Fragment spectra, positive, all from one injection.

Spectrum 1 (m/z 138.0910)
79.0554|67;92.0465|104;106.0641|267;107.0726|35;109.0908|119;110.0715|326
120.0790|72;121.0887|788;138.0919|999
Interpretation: Composition C8H12NO+; not identified further. (p = 0.99). RT 70.4 min.
Assigned peaks: 79.0554 C6H7+ loss of C2H5NO | 106.0641 C7H8N+ loss of CH4O | 138.0919 precursor
Ranked candidates: 1-hydroxy-3,4,5-trimethylpyridin-1-ium, Cc1c[n+](O)cc(C)c1C as [M]+ 0.22 | 2,3,6-trimethyl-1-oxidopyridin-1-ium, Cc1ccc(C)[n+]([O-])c1C as [M+H]+ 0.09 | 2,3,5-trimethyl-1-oxidopyridin-1-ium, Cc1cc(C)c(C)[n+]([O-])c1 as [M+H]+ 0.07 | 2,4,6-Trimethylpyridine 1-oxide, Cc1cc(C)[n+]([O-])c(C)c1 as [M+H]+ 0.06 | 2,3,4-trimethyl-1-oxidopyridin-1-ium, Cc1cc[n+]([O-])c(C)c1C as [M+H]+ 0.06 | not listed 0.50

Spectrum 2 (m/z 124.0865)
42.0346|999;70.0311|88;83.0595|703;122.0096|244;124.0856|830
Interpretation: Composition C6H10N3+; not identified further. (p = 1.00). RT 70.9 min.
Assigned peaks: 42.0346 C2H4N+ loss of C4H6N2 | 83.0595 C4H7N2+ loss of C2H3N | 124.0856 precursor

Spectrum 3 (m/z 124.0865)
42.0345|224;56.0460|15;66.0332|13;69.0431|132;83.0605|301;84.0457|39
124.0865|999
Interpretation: Composition C6H10N3+; not identified further. (p = 0.98). RT 71.0 min.
Assigned peaks: 42.0345 C2H4N+ loss of C4H6N2 | 66.0332 C4H4N+ loss of C2H6N2 | 83.0605 C4H7N2+ loss of C2H3N | 124.0865 precursor

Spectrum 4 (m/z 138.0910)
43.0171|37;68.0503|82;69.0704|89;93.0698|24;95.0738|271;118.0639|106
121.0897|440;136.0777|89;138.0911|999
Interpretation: Composition C8H12NO+; not identified further. (p = 0.99). RT 71.1 min.
Assigned peaks: 43.0171 C2H3O+ loss of C6H9N | 68.0503 C4H6N+ loss of C4H6O | 69.0704 C5H9+ loss of C3H3NO | 93.0698 C7H9+ loss of CH3NO | 138.0911 precursor
Ranked candidates for C8H12NO [M]+: 1-hydroxy-3,4,5-trimethylpyridin-1-ium, Cc1c[n+](O)cc(C)c1C 0.21 | 1-hydroxy-2,3,4-trimethylpyridin-1-ium, Cc1cc[n+](O)c(C)c1C 0.07 | 1-hydroxy-2,3,6-trimethylpyridin-1-ium, Cc1ccc(C)[n+](O)c1C 0.05 | 1-hydroxy-2,4,6-trimethylpyridin-1-ium, Cc1cc(C)[n+](O)c(C)c1 0.03 | not listed 0.64

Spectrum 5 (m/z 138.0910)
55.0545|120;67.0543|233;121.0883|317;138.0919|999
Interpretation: Ion C8H12NO+, likely [M+H]+ of C8H11NO; structure open. (p = 0.95). RT 71.2 min.
Assigned peaks: 55.0545 C4H7+ loss of C4H5NO | 67.0543 C5H7+ loss of C3H5NO | 138.0919 precursor
Ranked candidates: 3-ethyl-1-hydroxy-4-methylpyridin-1-ium, CCc1c[n+](O)ccc1C as [M]+ 0.12 | 1-hydroxy-2,3,4-trimethylpyridin-1-ium, Cc1cc[n+](O)c(C)c1C as [M]+ 0.07 | 1-nitrosocycloocta-1,5-diene, O=NC1=CCCC=CCC1 as [M+H]+ 0.05 | not listed 0.76

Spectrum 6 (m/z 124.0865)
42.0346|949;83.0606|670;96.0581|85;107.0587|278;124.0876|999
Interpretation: Composition C6H10N3+; not identified further. (p = 1.00). RT 71.5 min.
Assigned peaks: 42.0346 C2H4N+ loss of C4H6N2 | 83.0606 C4H7N2+ loss of C2H3N | 124.0876 precursor

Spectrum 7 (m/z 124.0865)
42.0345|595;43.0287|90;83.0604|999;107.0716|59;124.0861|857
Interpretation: Composition C6H10N3+; not identified further. (p = 1.00). RT 71.5 min.
Assigned peaks: 42.0345 C2H4N+ loss of C4H6N2 | 83.0604 C4H7N2+ loss of C2H3N | 124.0861 precursor

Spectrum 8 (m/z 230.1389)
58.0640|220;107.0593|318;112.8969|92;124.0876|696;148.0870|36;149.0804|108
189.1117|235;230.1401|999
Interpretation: Composition C12H16N5+; not identified further. Likely class: Diazines. (p = 0.94). RT 71.9 min.
Assigned peaks: 58.0640 C3H8N+ loss of C9H8N4 | 107.0593 C6H7N2+ loss of C6H9N3 | 124.0876 C6H10N3+ loss of C6H6N2 | 148.0870 C8H10N3+ loss of C4H6N2 | 230.1401 precursor

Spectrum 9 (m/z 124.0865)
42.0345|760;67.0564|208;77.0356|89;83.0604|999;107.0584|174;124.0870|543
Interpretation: Composition C6H10N3+; not identified further. (p = 1.00). RT 72.0 min.
Assigned peaks: 42.0345 C2H4N+ loss of C4H6N2 | 83.0604 C4H7N2+ loss of C2H3N | 124.0870 precursor

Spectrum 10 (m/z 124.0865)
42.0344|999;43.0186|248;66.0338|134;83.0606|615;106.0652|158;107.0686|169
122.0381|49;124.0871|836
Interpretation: Composition C6H10N3+; not identified further. (p = 1.00). RT 72.0 min.
Assigned peaks: 42.0344 C2H4N+ loss of C4H6N2 | 66.0338 C4H4N+ loss of C2H6N2 | 83.0606 C4H7N2+ loss of C2H3N | 124.0871 precursor

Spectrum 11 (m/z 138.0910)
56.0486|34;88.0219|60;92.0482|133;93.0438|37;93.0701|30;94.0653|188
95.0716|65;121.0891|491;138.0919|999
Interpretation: Composition C8H12NO+; not identified further. (p = 1.00). RT 72.0 min.
Assigned peaks: 56.0486 C3H6N+ loss of C5H6O | 92.0482 C6H6N+ loss of C2H6O | 93.0701 C7H9+ loss of CH3NO | 94.0653 C6H8N+ loss of C2H4O | 138.0919 precursor
Ranked candidates for C8H12NO [M]+: 1-hydroxy-3,4,5-trimethylpyridin-1-ium, Cc1c[n+](O)cc(C)c1C 0.16 | 1-hydroxy-2,3,6-trimethylpyridin-1-ium, Cc1ccc(C)[n+](O)c1C 0.14 | 1-hydroxy-2,4,6-trimethylpyridin-1-ium, Cc1cc(C)[n+](O)c(C)c1 0.09 | 1-hydroxy-2,3,4-trimethylpyridin-1-ium, Cc1cc[n+](O)c(C)c1C 0.09 | not listed 0.52

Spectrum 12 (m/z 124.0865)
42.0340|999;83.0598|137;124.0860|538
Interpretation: Ion C6H10N3+, likely [M+H]+ of C6H9N3; structure open. (p = 0.99). RT 72.5 min.
Assigned peaks: 42.0340 C2H4N+ loss of C4H6N2 | 83.0598 C4H7N2+ loss of C2H3N | 124.0860 precursor
Ranked candidates for C6H9N3 [M+H]+: 2,4,6-trimethyl-1,3,5-triazine, Cc1nc(C)nc(C)n1 0.06 | 3,3'-Iminobispropanenitrile, N#CCCNCCC#N 0.06 | 2,5-dimethylpyrimidin-4-amine, Cc1ncc(C)c(N)n1 0.03 | not listed 0.85

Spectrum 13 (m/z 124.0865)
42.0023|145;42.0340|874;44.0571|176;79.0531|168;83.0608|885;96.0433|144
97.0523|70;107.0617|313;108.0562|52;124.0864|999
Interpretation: Composition C6H10N3+; not identified further. (p = 1.00). RT 72.5 min.
Assigned peaks: 42.0340 C2H4N+ loss of C4H6N2 | 83.0608 C4H7N2+ loss of C2H3N | 108.0562 C5H6N3+ loss of CH4 | 124.0864 precursor

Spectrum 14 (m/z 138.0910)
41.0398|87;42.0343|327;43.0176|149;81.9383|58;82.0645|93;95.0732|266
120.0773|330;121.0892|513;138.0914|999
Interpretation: Composition C8H12NO+; not identified further. (p = 1.00). RT 72.7 min.
Assigned peaks: 41.0398 C3H5+ loss of C5H7NO | 42.0343 C2H4N+ loss of C6H8O | 43.0176 C2H3O+ loss of C6H9N | 82.0645 C5H8N+ loss of C3H4O | 138.0914 precursor
Ranked candidates: 2,4,6-Trimethylpyridine 1-oxide, Cc1cc(C)[n+]([O-])c(C)c1 as [M+H]+ 0.24 | 1-hydroxy-2,4,5-trimethylpyridin-1-ium, Cc1cc(C)[n+](O)cc1C as [M]+ 0.13 | 1-hydroxy-2,3,6-trimethylpyridin-1-ium, Cc1ccc(C)[n+](O)c1C as [M]+ 0.09 | 1-hydroxy-2,3,4-trimethylpyridin-1-ium, Cc1cc[n+](O)c(C)c1C as [M]+ 0.07 | 2,3,5-trimethyl-1-oxidopyridin-1-ium, Cc1cc(C)c(C)[n+]([O-])c1 as [M+H]+ 0.04 | not listed 0.43

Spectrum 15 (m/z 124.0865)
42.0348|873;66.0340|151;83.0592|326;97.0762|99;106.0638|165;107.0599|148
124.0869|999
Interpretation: Composition C6H10N3+; not identified further. (p = 1.00). RT 73.1 min.
Assigned peaks: 42.0348 C2H4N+ loss of C4H6N2 | 66.0340 C4H4N+ loss of C2H6N2 | 83.0592 C4H7N2+ loss of C2H3N | 97.0762 C5H9N2+ loss of HCN | 107.0599 C6H7N2+ loss of NH3 | 124.0869 precursor

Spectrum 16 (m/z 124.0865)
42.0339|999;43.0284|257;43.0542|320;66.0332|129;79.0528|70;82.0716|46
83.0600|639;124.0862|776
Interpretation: Composition C6H10N3+; not identified further. (p = 1.00). RT 73.6 min.
Assigned peaks: 42.0339 C2H4N+ loss of C4H6N2 | 43.0542 C3H7+ loss of C3H3N3 | 66.0332 C4H4N+ loss of C2H6N2 | 83.0600 C4H7N2+ loss of C2H3N | 124.0862 precursor

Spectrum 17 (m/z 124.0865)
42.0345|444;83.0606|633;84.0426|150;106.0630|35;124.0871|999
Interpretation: Composition C6H10N3+; not identified further. (p = 1.00). RT 73.6 min.
Assigned peaks: 42.0345 C2H4N+ loss of C4H6N2 | 83.0606 C4H7N2+ loss of C2H3N | 124.0871 precursor

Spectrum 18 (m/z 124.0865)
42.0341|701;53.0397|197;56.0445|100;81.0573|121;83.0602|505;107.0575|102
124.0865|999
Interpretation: Composition C6H10N3+; not identified further. (p = 1.00). RT 74.1 min.
Assigned peaks: 42.0341 C2H4N+ loss of C4H6N2 | 53.0397 C4H5+ loss of C2H5N3 | 83.0602 C4H7N2+ loss of C2H3N | 124.0865 precursor

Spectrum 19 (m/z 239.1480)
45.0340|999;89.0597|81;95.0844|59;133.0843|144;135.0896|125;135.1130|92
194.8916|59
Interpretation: Ion C10H23O6+, likely [M+H]+ of C10H22O6; structure open. (p = 0.97). RT 74.3 min.
Assigned peaks: 45.0340 C2H5O+ loss of C8H18O5 | 89.0597 C4H9O2+ loss of C6H14O4 | 95.0844 C7H11+ loss of C3H12O6
Ranked candidates for C10H22O6 [M+H]+: pentaethylene glycol, OCCOCCOCCOCCOCCO 0.23 | not listed 0.77

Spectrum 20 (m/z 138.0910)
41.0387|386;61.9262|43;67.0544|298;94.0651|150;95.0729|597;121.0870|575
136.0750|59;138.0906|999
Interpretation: Composition C8H12NO+; not identified further. (p = 1.00). RT 74.5 min.
Assigned peaks: 41.0387 C3H5+ loss of C5H7NO | 67.0544 C5H7+ loss of C3H5NO | 94.0651 C6H8N+ loss of C2H4O | 138.0906 precursor
Ranked candidates for C8H12NO [M]+: 1-hydroxy-2,3,6-trimethylpyridin-1-ium, Cc1ccc(C)[n+](O)c1C 0.08 | 1-hydroxy-3,4,5-trimethylpyridin-1-ium, Cc1c[n+](O)cc(C)c1C 0.07 | 1-hydroxy-2,4,5-trimethylpyridin-1-ium, Cc1cc(C)[n+](O)cc1C 0.06 | 1-hydroxy-2,4,6-trimethylpyridin-1-ium, Cc1cc(C)[n+](O)c(C)c1 0.06 | 1-hydroxy-2,3,4-trimethylpyridin-1-ium, Cc1cc[n+](O)c(C)c1C 0.05 | not listed 0.68

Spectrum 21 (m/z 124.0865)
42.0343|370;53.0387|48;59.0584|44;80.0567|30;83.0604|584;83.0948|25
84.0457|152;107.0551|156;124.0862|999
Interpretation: Composition C6H10N3+; not identified further. (p = 1.00). RT 74.7 min.
Assigned peaks: 42.0343 C2H4N+ loss of C4H6N2 | 53.0387 C4H5+ loss of C2H5N3 | 83.0604 C4H7N2+ loss of C2H3N | 124.0862 precursor

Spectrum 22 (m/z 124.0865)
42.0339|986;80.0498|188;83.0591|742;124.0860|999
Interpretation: Composition C6H10N3+; not identified further. (p = 1.00). RT 74.7 min.
Assigned peaks: 42.0339 C2H4N+ loss of C4H6N2 | 80.0498 C5H6N+ loss of CH4N2 | 83.0591 C4H7N2+ loss of C2H3N | 124.0860 precursor

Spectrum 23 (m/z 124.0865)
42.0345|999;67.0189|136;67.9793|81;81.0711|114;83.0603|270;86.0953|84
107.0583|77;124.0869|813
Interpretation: Ion C6H10N3+, likely [M+H]+ of C6H9N3; structure open. (p = 0.96). RT 75.2 min.
Assigned peaks: 42.0345 C2H4N+ loss of C4H6N2 | 83.0603 C4H7N2+ loss of C2H3N | 124.0869 precursor
Ranked candidates for C6H9N3 [M+H]+: 2,4,6-trimethyl-1,3,5-triazine, Cc1nc(C)nc(C)n1 0.11 | Cyanomethine, Cc1cc(N)nc(C)n1 0.09 | 2,5-dimethylpyrimidin-4-amine, Cc1ncc(C)c(N)n1 0.03 | not listed 0.77

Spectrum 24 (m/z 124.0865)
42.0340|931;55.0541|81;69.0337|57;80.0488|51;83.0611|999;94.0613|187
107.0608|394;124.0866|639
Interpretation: Composition C6H10N3+; not identified further. (p = 1.00). RT 75.2 min.
Assigned peaks: 42.0340 C2H4N+ loss of C4H6N2 | 55.0541 C4H7+ loss of C2H3N3 | 80.0488 C5H6N+ loss of CH4N2 | 83.0611 C4H7N2+ loss of C2H3N | 107.0608 C6H7N2+ loss of NH3 | 124.0866 precursor

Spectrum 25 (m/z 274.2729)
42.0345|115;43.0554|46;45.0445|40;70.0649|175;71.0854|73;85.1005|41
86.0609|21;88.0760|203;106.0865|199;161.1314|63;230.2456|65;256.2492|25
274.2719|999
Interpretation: Composition C16H36NO2+; not identified further. (p = 1.00). RT 75.6 min.
Assigned peaks: 42.0345 C2H4N+ | 43.0554 C3H7+ | 70.0649 C4H8N+ | 71.0854 C5H11+ | 85.1005 C6H13+ loss of C10H23NO2 | 86.0609 C4H8NO+ loss of C12H28O | 88.0760 C4H10NO+ loss of C12H26O | 106.0865 C4H12NO2+ loss of C12H24 | 274.2719 precursor
Ranked candidates: Palmitic acid, CCCCCCCCCCCCCCCC(=O)O as [M+NH4]+ 0.30 | Lauryldiethanolamine, CCCCCCCCCCCCN(CCO)CCO as [M+H]+ 0.09 | not listed 0.61

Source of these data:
Species: Homo sapiens
MS platform: 6545 Q-TOF LC/MS
Study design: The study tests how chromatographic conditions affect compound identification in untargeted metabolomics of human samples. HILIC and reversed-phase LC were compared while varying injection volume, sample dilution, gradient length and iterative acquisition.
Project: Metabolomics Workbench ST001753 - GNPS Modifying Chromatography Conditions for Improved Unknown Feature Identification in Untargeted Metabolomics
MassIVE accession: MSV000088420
